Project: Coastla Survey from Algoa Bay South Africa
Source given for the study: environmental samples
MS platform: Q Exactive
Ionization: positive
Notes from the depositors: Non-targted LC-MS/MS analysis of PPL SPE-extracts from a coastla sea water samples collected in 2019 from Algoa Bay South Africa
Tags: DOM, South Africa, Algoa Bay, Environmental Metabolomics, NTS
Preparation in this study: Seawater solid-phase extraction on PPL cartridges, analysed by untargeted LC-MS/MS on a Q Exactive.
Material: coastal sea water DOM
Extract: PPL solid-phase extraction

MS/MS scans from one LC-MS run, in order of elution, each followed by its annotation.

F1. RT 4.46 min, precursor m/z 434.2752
'416.265': 100 [C21H38NO7+ (loss of H2O)];
'398.254': 33 [C21H36NO6+ (loss of 2 H2O)];
'236.149': 95 [C10H22NO5+];
'144.102': 9 [C7H14NO2+]
Annotation: Level 4: C21H39NO8 | [M+H]+.

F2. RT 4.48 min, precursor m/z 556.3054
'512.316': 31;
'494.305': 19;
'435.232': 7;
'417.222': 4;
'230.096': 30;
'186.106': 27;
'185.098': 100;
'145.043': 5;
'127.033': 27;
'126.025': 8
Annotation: Unknown.

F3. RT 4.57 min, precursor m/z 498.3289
'383.265': 14 [C19H35N4O4+];
'355.270': 9 [C18H35N4O3+];
'284.197': 6 [C14H26N3O3+];
'270.181': 100 [C13H24N3O3+];
'229.155': 17 [C11H21N2O3+];
'225.160': 24 [C12H21N2O2+];
'215.139': 8 [C10H19N2O3+];
'213.160': 8 [C11H21N2O2+];
'213.123': 6 [C10H17N2O3+];
'211.144': 5 [C11H19N2O2+];
'199.144': 7 [C10H19N2O2+];
'185.165': 17 [C10H21N2O+];
'183.149': 5 [C10H19N2O+];
'173.092': 8 [C7H13N2O3+];
'171.113': 88 [C8H15N2O2+];
'143.118': 53 [C7H15N2O+];
'116.071': 28 [C5H10NO2+];
'86.097': 32 [C5H12N+]
Annotation: Ion C24H44N5O6+, likely [M+H]+ of C24H43N5O6; structure open. (p = 0.97)

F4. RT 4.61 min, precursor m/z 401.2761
'401.281': 3 [C19H37N4O5+ (precursor)];
'288.192': 4 [C13H26N3O4+];
'270.182': 5 [C13H24N3O3+];
'231.170': 5;
'225.160': 4 [C12H21N2O2+];
'217.156': 3;
'213.160': 14 [C11H21N2O2+];
'199.181': 4 [C11H23N2O+];
'189.123': 9 [C8H17N2O3+];
'185.165': 49 [C10H21N2O+];
'185.129': 4 [C9H17N2O2+];
'171.113': 9 [C8H15N2O2+];
'157.134': 6 [C8H17N2O+];
'157.098': 3;
'143.118': 10 [C7H15N2O+];
'132.102': 7 [C6H14NO2+];
'129.102': 7 [C6H13N2O+];
'86.097': 100 [C5H12N+]
Annotation: Ion C19H37N4O5+, likely [M+H]+ of C19H36N4O5; structure open. Likely class: Polypeptides. (p = 0.97)

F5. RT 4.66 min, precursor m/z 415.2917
'328.181': 12;
'284.197': 8 [C14H26N3O3+];
'245.186': 10 [C12H25N2O3+];
'239.175': 5;
'231.171': 12 [C11H23N2O3+];
'213.160': 21 [C11H21N2O2+];
'203.139': 15 [C9H19N2O3+];
'199.181': 3;
'185.165': 42 [C10H21N2O+];
'185.129': 21 [C9H17N2O2+];
'171.113': 9 [C8H15N2O2+];
'157.134': 19 [C8H17N2O+];
'143.118': 16 [C7H15N2O+];
'132.102': 10 [C6H14NO2+];
'86.097': 100 [C5H12N+]
Annotation: Ion C20H39N4O5+, likely [M+H]+ of C20H38N4O5; structure open. (p = 0.97)

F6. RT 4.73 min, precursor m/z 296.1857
'296.186': 22 [C16H26NO4+ (precursor)];
'278.175': 100 [C16H24NO3+ (loss of H2O)];
'260.165': 3;
'250.180': 24 [C15H24NO2+ (loss of CH2O2)];
'234.185': 8 [C15H24NO+ (loss of CH2O3)];
'110.097': 4
Annotation: Ion formula C16H26NO4+; adduct and structure open. (p = 1.00).
Ranked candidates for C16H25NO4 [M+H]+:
  CC(C)C1C(O)OC(=O)C1C1CCC2CN(C)C(=O)C21C, p=0.08
  CCCCCCCC1C(C(=O)O)=C(C)NC(C)=C1C(=O)O, p=0.06
  other, p=0.86

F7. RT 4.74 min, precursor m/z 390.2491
'390.249': 100 [C19H36NO7+ (precursor)];
'372.238': 35 [C19H34NO6+ (loss of H2O)];
'292.199': 3;
'236.149': 74 [C10H22NO5+];
'144.102': 12 [C7H14NO2+];
'121.101': 3;
'109.102': 8 [C8H13+];
'107.086': 2;
'93.070': 3 [C7H9+];
'79.055': 3
Annotation: The ion is best explained as C19H36NO7+.

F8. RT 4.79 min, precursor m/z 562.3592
'544.348': 8 [C28H50NO9+ (loss of H2O)];
'526.338': 27 [C28H48NO8+ (loss of 2 H2O)];
'508.327': 32 [C28H46NO7+ (loss of 3 H2O)];
'490.316': 5 [C28H44NO6+ (loss of H8O4)];
'468.296': 13 [C25H42NO7+ (loss of C3H10O3)];
'450.286': 4 [C25H40NO6+];
'390.249': 25 [C19H36NO7+];
'372.238': 5 [C19H34NO6+];
'236.149': 100 [C10H22NO5+];
'144.102': 9 [C7H14NO2+];
'86.097': 4
Annotation: Tentative composition C28H52NO10+. (p = 0.76)

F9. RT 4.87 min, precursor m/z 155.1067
'155.107': 100 [C9H15O2+ (precursor)];
'137.096': 41 [C9H13O+ (loss of H2O)];
'131.974': 6;
'113.964': 21;
'109.102': 55 [C8H13+ (loss of CH2O2)];
'95.086': 25 [C7H11+ (loss of C2H4O2)];
'95.050': 2;
'93.070': 2;
'90.948': 4;
'81.071': 3 [C6H9+ (loss of C3H6O2)]
Annotation: Ion C9H15O2+, likely [M+H]+ of C9H14O2; structure open. (p = 0.94).
Ranked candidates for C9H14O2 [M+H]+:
  2-nonen-4-olide, CCCCCC1C=CC(=O)O1, p=0.43
  2-butan-2-yl-2,3-dihydropyran-6-one, CCC(C)C1CC=CC(=O)O1, p=0.05
  2-butyl-3-methyl-2H-furan-5-one, CCCCC1OC(=O)C=C1C, p=0.03
  other, p=0.49

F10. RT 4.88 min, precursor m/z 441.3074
'373.158': 4;
'326.244': 11 [C17H32N3O3+];
'281.223': 6 [C16H29N2O2+];
'240.952': 3;
'229.155': 81 [C11H21N2O3+];
'227.176': 11 [C12H23N2O2+];
'215.139': 4 [C10H19N2O3+];
'213.160': 90 [C11H21N2O2+];
'211.144': 6 [C11H19N2O2+];
'199.180': 11 [C11H23N2O+];
'197.129': 6 [C10H17N2O2+];
'185.165': 84 [C10H21N2O+];
'183.149': 11 [C10H19N2O+];
'169.133': 6 [C9H17N2O+];
'120.081': 6 [C8H10N+];
'116.071': 54 [C5H10NO2+];
'86.097': 100 [C5H12N+]
Annotation: Ion C22H41N4O5+, likely [M+H]+ of C22H40N4O5; structure open. (p = 1.00)

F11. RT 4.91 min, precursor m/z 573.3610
'442.265': 20;
'424.256': 45 [C20H34N5O5+];
'414.270': 23;
'329.181': 49 [C14H25N4O5+];
'311.171': 25;
'270.181': 18 [C11H22N6O2+•];
'254.150': 34 [C12H20N3O3+];
'245.187': 13 [C12H25N2O3+];
'242.114': 20 [C10H16N3O4+];
'201.124': 12 [C9H17N2O3+];
'173.129': 16 [C8H17N2O2+];
'173.093': 34 [C7H13N2O3+];
'171.113': 31 [C8H15N2O2+];
'155.082': 21 [C7H11N2O2+];
'145.097': 17 [C6H13N2O2+];
'143.118': 62 [C7H15N2O+];
'100.076': 12 [C5H10NO+];
'86.097': 100 [C5H12N+]
Annotation: Ion C26H49N6O8+, likely [M+H]+ of C26H48N6O8; structure open. (p = 0.99)

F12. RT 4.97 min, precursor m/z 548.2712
'351.180': 4;
'344.182': 11 [C15H26N3O6+];
'229.155': 100 [C11H21N2O3+];
'213.087': 5 [C9H13N2O4+];
'205.098': 6 [C11H13N2O2+];
'185.093': 12 [C8H13N2O3+];
'177.102': 25 [C10H13N2O+];
'133.086': 3;
'120.081': 19 [C8H10N+];
'89.060': 5 [C4H9O2+];
'86.097': 9 [C5H12N+]
Annotation: Ion C26H38N5O8+, likely [M+H]+ of C26H37N5O8; structure open. (p = 0.97).
Ranked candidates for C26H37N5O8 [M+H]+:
  CCC(C)C(NC(=O)C1CCCN1C(=O)C(CC(=O)O)NC(=O)C(Cc1ccccc1)NC(=O)CN)C(=O)O (in silico), p=0.07
  CC(C)CC(NC(=O)C1CCCN1C(=O)C(CC(=O)O)NC(=O)C(Cc1ccccc1)NC(=O)CN)C(=O)O (in silico), p=0.03
  other, p=0.90

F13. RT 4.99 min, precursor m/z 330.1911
'135.081': 43 [C9H11O+];
'131.086': 63 [C10H11+];
'129.070': 33 [C10H9+];
'125.060': 37 [C7H9O2+];
'121.065': 34 [C8H9O+];
'117.070': 50 [C9H9+];
'109.065': 55 [C7H9O+];
'107.050': 42 [C7H7O+];
'105.070': 49 [C8H9+];
'97.065': 100 [C6H9O+];
'95.086': 70 [C7H11+];
'95.050': 100 [C6H7O+];
'93.070': 76 [C7H9+];
'91.055': 55 [C7H7+];
'83.050': 34 [C5H7O+];
'81.071': 40 [C6H9+];
'81.034': 62 [C5H5O+];
'79.055': 100 [C6H7+]
Annotation: Ion C16H28NO6+, likely [M+NH4]+ of C16H24O6; structure open. (p = 0.99)

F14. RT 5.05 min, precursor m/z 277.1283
'259.133': 4;
'213.097': 4 [C7H17O7+ (loss of C5H4)];
'191.092': 3;
'173.081': 6 [C8H13O4+];
'155.070': 10 [C8H11O3+];
'105.055': 20 [C4H9O3+];
'87.045': 100 [C4H7O2+]
Annotation: Ion C12H21O7+, likely [M+H]+ of C12H20O7; structure open. (p = 0.91).
Ranked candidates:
  3R-[3R-(3R-Hydroxybutyryloxy)-butyryloxy)buteric acid, CC(O)CC(=O)OC(C)CC(=O)OC(C)CC(=O)O as [M+H]+, p=0.43
  CC(O)CC(=O)OCC(O)C(O)COC(=O)CC(C)O as [M+H-H2O]+, p=0.04
  other, p=0.53

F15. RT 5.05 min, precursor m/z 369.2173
'369.219': 72 [C22H29N2O3+ (precursor)];
'338.175': 34 [C21H24NO3+ (loss of CH5N)];
'322.944': 5;
'304.931': 6;
'293.155': 3;
'246.113': 5 [C14H16NO3+];
'229.086': 3;
'220.097': 6 [C12H14NO3+];
'218.081': 7 [C12H12NO3+];
'208.962': 7;
'203.107': 7 [C13H15O2+];
'188.083': 4;
'177.091': 25 [C11H13O2+];
'151.076': 6 [C9H11O2+];
'136.112': 100 [C9H14N+];
'131.086': 11 [C10H11+];
'105.070': 10 [C8H9+];
'79.055': 3
Annotation: Ion C22H29N2O3+, likely [M+H]+ of C22H28N2O3; structure open. (p = 0.92)

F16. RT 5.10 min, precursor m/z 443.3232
'312.226': 7;
'245.186': 21 [C12H25N2O3+];
'231.170': 34 [C11H23N2O3+];
'227.175': 3;
'213.160': 44 [C11H21N2O2+];
'199.180': 3;
'199.144': 27 [C10H19N2O2+];
'185.165': 58 [C10H21N2O+];
'171.149': 25 [C9H19N2O+];
'132.102': 4 [C6H14NO2+];
'120.081': 3;
'86.097': 100 [C5H12N+]
Annotation: Ion C22H43N4O5+, likely [M+H]+ of C22H42N4O5; structure open. (p = 0.98)

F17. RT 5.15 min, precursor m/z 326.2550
'326.255': 100 [C16H32N5O2+ (precursor)];
'309.229': 11 [C16H29N4O2+ (loss of NH3)];
'308.221': 2;
'291.218': 7 [C16H27N4O+ (loss of H2O + NH3)];
'284.234': 3 [C15H30N3O2+ (loss of CH2N2)];
'267.207': 10 [C15H27N2O2+ (loss of CH5N3)];
'266.223': 8 [C15H28N3O+ (loss of CH4N2O)];
'197.140': 30 [C9H17N4O+];
'183.113': 2 [C9H15N2O2+];
'180.113': 2 [C9H14N3O+];
'172.145': 3 [C8H18N3O+];
'155.118': 18 [C8H15N2O+];
'154.134': 33 [C8H16N3+];
'152.118': 23 [C8H14N3+];
'138.091': 2 [C8H12NO+];
'135.092': 2 [C8H11N2+];
'116.071': 3 [C5H10NO2+];
'109.065': 2 [C7H9O+]
Annotation: Ion formula C16H32N5O2+; adduct and structure open. (p = 0.93)

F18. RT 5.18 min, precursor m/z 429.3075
'411.258': 7;
'393.189': 5;
'298.213': 5 [C15H28N3O3+];
'245.186': 14 [C12H25N2O3+];
'237.153': 11;
'236.149': 10 [C10H22NO5+];
'227.175': 11 [C12H23N2O2+];
'203.139': 5 [C9H19N2O3+];
'199.180': 17 [C11H23N2O+];
'185.128': 23 [C9H17N2O2+];
'157.134': 22 [C8H17N2O+];
'132.102': 7 [C6H14NO2+];
'86.097': 100 [C5H12N+]
Annotation: Ion C21H41N4O5+, likely [M+H]+ of C21H40N4O5; structure open. Likely class: Polypeptides. (p = 0.96)

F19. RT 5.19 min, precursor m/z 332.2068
'143.070': 31 [C7H11O3+];
'135.081': 42 [C9H11O+];
'131.086': 30 [C10H11+];
'127.076': 32 [C7H11O2+];
'123.081': 30 [C8H11O+];
'121.065': 37 [C8H9O+];
'119.086': 36 [C9H11+];
'109.065': 53 [C7H9O+];
'107.086': 41 [C8H11+];
'105.070': 34 [C8H9+];
'97.065': 71 [C6H9O+];
'95.086': 62 [C7H11+];
'95.050': 61 [C6H7O+];
'93.071': 72 [C7H9+];
'91.055': 48 [C7H7+];
'81.071': 100 [C6H9+];
'81.034': 56 [C5H5O+];
'79.055': 90 [C6H7+]
Annotation: Ion C16H30NO6+, likely [M+NH4]+ of C16H26O6; structure open. (p = 0.99).
Ranked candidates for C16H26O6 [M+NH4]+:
  OC(CCC(O)C1CCC(C2CO2)O1)C1CCC(C2CO2)O1, p=0.05
  O=C(O)CCCCCC1OC1CC1OC1CCCCC(=O)O (in silico), p=0.05
  other, p=0.90

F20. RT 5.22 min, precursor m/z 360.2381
'360.243': 40 [C18H34NO6+ (precursor)];
'289.180': 33 [C18H25O3+ (loss of H9NO3)];
'289.097': 34;
'271.169': 30 [C18H23O2+ (loss of H11NO4)];
'145.050': 46 [C6H9O4+];
'137.096': 100 [C9H13O+];
'135.081': 31 [C9H11O+];
'127.039': 68 [C6H7O3+];
'119.086': 34 [C9H11+];
'107.086': 32 [C8H11+];
'97.029': 35 [C5H5O2+];
'95.086': 36 [C7H11+];
'93.070': 30 [C7H9+];
'91.055': 32 [C7H7+];
'86.097': 30;
'85.029': 86 [C4H5O2+];
'81.071': 32 [C6H9+];
'79.055': 45 [C6H7+]
Annotation: Ion formula C18H34NO6+; adduct and structure open. (p = 0.99)

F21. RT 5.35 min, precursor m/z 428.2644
'428.265': 52 [C22H38NO7+ (precursor)];
'410.254': 33 [C22H36NO6+ (loss of H2O)];
'392.243': 5 [C22H34NO5+ (loss of 2 H2O)];
'236.149': 100 [C10H22NO5+];
'162.113': 4;
'144.102': 10 [C7H14NO2+]
Annotation: Tentative composition C22H38NO7+. (p = 0.58)

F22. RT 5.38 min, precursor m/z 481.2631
'481.263': 100 [C21H38N4NaO7+ (precursor)];
'437.229': 7;
'368.179': 49 [C15H27N3NaO6+];
'350.169': 6 [C15H25N3NaO5+];
'324.153': 6 [C13H23N3NaO5+];
'322.174': 10 [C14H25N3NaO4+];
'255.095': 45 [C9H16N2NaO5+];
'237.085': 5 [C9H14N2NaO4+];
'227.143': 4 [C16H19O+];
'217.133': 3;
'211.069': 9 [C7H12N2NaO4+];
'209.089': 3;
'185.133': 6 [C14H17+];
'184.058': 4 [C6H11NNaO4+];
'169.097': 3 [C8H13N2O2+];
'143.086': 3 [C11H11+];
'141.102': 4 [C7H13N2O+];
'120.081': 8 [C8H10N+]
Annotation: Ion C21H38N4NaO7+, likely [M+Na]+ of C21H38N4O7; structure open. Likely class: Carboxylic acids and derivatives. (p = 0.95)

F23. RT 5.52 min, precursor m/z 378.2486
'325.201': 29 [C18H29O5+ (loss of 2 H2O + NH3)];
'307.191': 97 [C18H27O4+ (loss of H9NO3)];
'289.180': 100 [C18H25O3+ (loss of H11NO4)];
'249.149': 22 [C15H21O3+];
'173.118': 40 [C9H17O3+];
'155.107': 30 [C9H15O2+];
'153.091': 33 [C9H13O2+];
'135.081': 50 [C9H11O+];
'121.101': 20 [C9H13+];
'109.102': 26 [C8H13+];
'109.065': 23 [C7H9O+];
'107.086': 23 [C8H11+];
'95.086': 27 [C7H11+];
'95.050': 39 [C6H7O+];
'93.070': 26 [C7H9+];
'91.055': 19 [C7H7+];
'81.071': 34 [C6H9+];
'79.055': 24 [C6H7+]
Annotation: Ion C18H36NO7+, likely [M+NH4]+ of C18H32O7; structure open. (p = 0.96)

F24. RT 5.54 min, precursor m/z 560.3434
'560.345': 15 [C28H50NO10+ (precursor)];
'542.333': 10 [C28H48NO9+ (loss of H2O)];
'524.321': 7 [C28H46NO8+ (loss of 2 H2O)];
'506.311': 5 [C28H44NO7+ (loss of 3 H2O)];
'390.249': 7 [C19H36NO7+];
'372.238': 5 [C19H34NO6+];
'236.149': 100 [C10H22NO5+];
'162.113': 3;
'144.102': 11 [C7H14NO2+]
Annotation: Best formula C28H49NO10 as [M+H]+; not identified further.

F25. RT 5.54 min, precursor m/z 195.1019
'195.101': 19 [C11H15O3+ (precursor)];
'177.091': 3;
'153.091': 100 [C9H13O2+ (loss of C2H2O)];
'149.096': 5 [C10H13O+ (loss of CH2O2)];
'135.081': 4 [C9H11O+ (loss of C2H4O2)];
'125.096': 26 [C8H13O+ (loss of C3H2O2)];
'107.086': 10 [C8H11+ (loss of C3H4O3)];
'93.070': 3;
'85.102': 9;
'81.071': 4 [C6H9+];
'79.055': 3
Annotation: Ion formula C11H15O3+; adduct and structure open. (p = 1.00)

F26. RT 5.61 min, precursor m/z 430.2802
'430.280': 47 [C22H40NO7+ (precursor)];
'412.270': 30 [C22H38NO6+ (loss of H2O)];
'394.259': 5 [C22H36NO5+ (loss of 2 H2O)];
'236.149': 100 [C10H22NO5+];
'162.112': 4;
'144.102': 9 [C7H14NO2+]
Annotation: Ion C22H40NO7+, likely [M+H]+ of C22H39NO7; structure open. (p = 0.74)

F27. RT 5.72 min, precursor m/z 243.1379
'243.138': 100 [C16H19O2+ (precursor)];
'225.127': 26 [C16H17O+ (loss of H2O)];
'215.143': 11 [C15H19O+ (loss of CO)];
'207.117': 9 [C16H15+ (loss of 2 H2O)];
'201.128': 9 [C14H17O+ (loss of C2H2O)];
'197.133': 22 [C15H17+ (loss of CH2O2)];
'187.112': 7 [C13H15O+ (loss of C3H4O)];
'183.117': 70 [C14H15+ (loss of C2H4O2)];
'181.101': 10 [C14H13+ (loss of C2H6O2)];
'169.101': 15 [C13H13+ (loss of C3H6O2)];
'159.081': 8 [C11H11O+ (loss of C5H8O)];
'155.086': 23 [C12H11+ (loss of C4H8O2)];
'143.086': 14 [C11H11+];
'141.070': 12 [C11H9+];
'131.086': 9 [C10H11+];
'129.070': 9 [C10H9+];
'105.070': 8 [C8H9+];
'91.055': 7 [C7H7+]
Annotation: Ion formula C16H19O2+; adduct and structure open. (p = 1.00)

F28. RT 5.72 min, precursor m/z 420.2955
'420.295': 63 [C21H42NO7+ (precursor)];
'402.285': 29 [C21H40NO6+ (loss of H2O)];
'236.149': 100 [C10H22NO5+];
'162.112': 3;
'144.102': 8 [C7H14NO2+]
Annotation: Best formula C21H41NO7 as [M+H]+; not identified further.

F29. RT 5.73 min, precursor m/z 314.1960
'161.096': 60 [C11H13O+];
'147.080': 55 [C10H11O+];
'143.086': 80 [C11H11+];
'137.096': 51 [C9H13O+];
'131.086': 67 [C10H11+];
'129.070': 65 [C10H9+];
'123.081': 70 [C8H11O+];
'119.086': 84 [C9H11+];
'117.070': 53 [C9H9+];
'113.060': 100 [C6H9O2+];
'109.065': 88 [C7H9O+];
'105.070': 82 [C8H9+];
'95.086': 86 [C7H11+];
'95.050': 68 [C6H7O+];
'93.070': 99 [C7H9+];
'91.055': 89 [C7H7+];
'81.071': 70 [C6H9+];
'79.055': 100 [C6H7+]
Annotation: Ion C16H28NO5+, likely [M+NH4]+ of C16H24O5; structure open. (p = 0.99)
